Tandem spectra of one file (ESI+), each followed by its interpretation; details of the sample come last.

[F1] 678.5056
[537.4863, 100.0] [C34H65O4+] [538.4938, 28.7] [299.2590, 13.0] [C18H35O3+] [539.4996, 6.8] [269.2682, 6.3] [207.2105, 6.2] [C15H27+] [268.2601, 6.1] [109.0998, 5.0] [C8H13+] [187.7907, 4.8] [125.1308, 4.7] [C9H17+] [98.0634, 4.6] [535.4940, 4.6] [253.2742, 4.3] [99.1155, 4.2] [C7H15+] [282.2847, 3.9] [326.3108, 3.9] [479.3248, 3.9] [97.1023, 3.8] [151.1525, 3.8] [155.0066, 3.8] [327.2955, 3.8] [537.3630, 3.8] [551.5170, 3.8] [302.2101, 3.7] [536.4891, 3.7] [137.1345, 3.7] [536.1057, 3.7] [95.0831, 3.6]
Identity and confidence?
phosphatidylethanolamine; PE 31:0; C36H72NO8P; [M+H]+. Retention 9.4 min.

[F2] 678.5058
[537.4876, 100.0] [C34H65O4+] [538.4920, 39.8] [268.2593, 15.1] [537.5677, 10.6] [313.2847, 9.5] [315.0093, 7.2] [155.1827, 7.1] [137.0324, 6.9] [169.1977, 6.9] [48.9346, 6.8] [98.1049, 6.7] [194.0205, 6.6] [C5H9NO5P+] [283.2863, 6.6] [95.0980, 6.2] [336.2798, 6.2] [162.0499, 6.1] [325.2747, 6.0] [539.4965, 6.0] [115.0858, 5.9] [535.4722, 5.9] [C34H63O4+] [374.8383, 5.8] [50.0422, 5.7] [112.1174, 5.7] [269.2654, 5.7] [225.2398, 5.6] [105.0686, 5.4] [C8H9+] [137.1258, 5.4] [367.2601, 5.4]
Annotation?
[M+H]+ of PE 31:0, C36H72NO8P (rule-based lipid annotation). Retention 8.8 min.

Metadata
Mass spectrometer: maXis
Sample metadata: run type: blank
Dataset: CF Strains Todd Hewitt Agar
Keywords: Cystic fibrosis, bacterial isolates
